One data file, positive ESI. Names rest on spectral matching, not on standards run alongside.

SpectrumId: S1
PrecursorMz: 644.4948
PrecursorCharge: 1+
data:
  57.0707: 19  # C4H9+
  59.0613: 40
  71.0863: 25  # C5H11+
  73.0658: 5  # C4H9O+
  85.1020: 20  # C6H13+
  87.0448: 7  # C4H7O2+
  89.0605: 100  # C4H9O2+
  91.9268: 6
  91.9329: 21
  104.1075: 6
  117.0919: 5  # C6H13O2+
  133.0863: 45  # C6H13O3+
  177.1124: 13  # C8H17O4+
  257.2483: 7  # C16H33O2+
  518.3190: 5
  627.4695: 29  # C32H67O11+ loss of NH3
  628.4716: 6
  644.4954: 30  # precursor
-> Ion C32H70NO11+, likely [M+NH4]+ of C32H66O11; structure open. Estimated probability 0.93. It comes off at 3.7 min.
Chance of each structure for C32H66O11 [M+NH4]+: CCCCCCCCCCCCOCCOCCOCCOCCOCCOCCOCCOCCOCCOCCO, p=0.53; not listed, p=0.47

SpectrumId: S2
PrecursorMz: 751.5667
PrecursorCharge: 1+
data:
  67.0552: 3
  69.0707: 3
  71.0738: 12
  81.0708: 4  # C6H9+
  86.0972: 89  # C5H12N+
  88.1128: 11
  91.9326: 20
  104.1076: 16
  146.9821: 54
  184.0739: 62
  308.2938: 3
  528.5214: 5
  568.5084: 95
  569.5126: 28
  604.3172: 3
  692.4977: 49
  693.4993: 15
  751.5735: 100  # precursor
-> C41H81N2O6P, [M+Na]+: SM 36:2;O2 or an isomer (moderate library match). It comes off at 12.3 min.

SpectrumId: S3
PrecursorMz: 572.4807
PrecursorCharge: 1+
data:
  57.0709: 10  # C4H9+
  60.0453: 28  # C2H6NO+
  67.0552: 5  # C5H7+
  69.0708: 6  # C5H9+
  71.0864: 12  # C5H11+
  78.0114: 6
  81.0707: 9  # C6H9+
  83.0864: 5  # C6H11+
  85.1021: 7  # C6H13+
  95.0863: 10  # C7H11+
  97.1015: 4  # C7H13+
  109.1020: 4  # C8H13+
  251.2376: 2
  280.2640: 7  # C18H34NO+
  316.2406: 8  # C19H35KN+
  334.2514: 95  # C19H37KNO+
  335.2550: 11
  572.4818: 100  # precursor
-> Composition C35H67KNO2+; not identified further. This ion alone may not settle the call. Estimated probability 0.92. It comes off at 13.4 min.

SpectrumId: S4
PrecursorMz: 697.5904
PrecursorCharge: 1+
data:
  59.0612: 36
  69.0708: 29  # C5H9+
  79.0551: 28  # C6H7+
  81.0708: 100  # C6H9+
  91.9303: 33
  93.0706: 40  # C7H9+
  95.0864: 66  # C7H11+
  107.0861: 49  # C8H11+
  109.1019: 50  # C8H13+
  119.0861: 39  # C9H11+
  121.1017: 42  # C9H13+
  133.1014: 27  # C10H13+
  135.1173: 31  # C10H15+
  145.1017: 28  # C11H13+
  147.1173: 39  # C11H15+
  159.1175: 31  # C12H15+
  369.3539: 52  # C27H45+
  697.5905: 100  # precursor
-> Composition C49H77O2+; not identified further. This ion alone may not settle the call. Estimated probability 0.92. It comes off at 16.6 min.

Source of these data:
Source: Homo sapiens
MS platform: Q-Exactive
Study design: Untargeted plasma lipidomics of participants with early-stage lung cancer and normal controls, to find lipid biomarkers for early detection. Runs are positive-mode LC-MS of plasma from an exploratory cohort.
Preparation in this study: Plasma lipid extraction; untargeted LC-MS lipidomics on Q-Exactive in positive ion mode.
Material: plasma
Clinical group: normal control
Method: positive mode LC-MS, Q-Exactive
Dataset: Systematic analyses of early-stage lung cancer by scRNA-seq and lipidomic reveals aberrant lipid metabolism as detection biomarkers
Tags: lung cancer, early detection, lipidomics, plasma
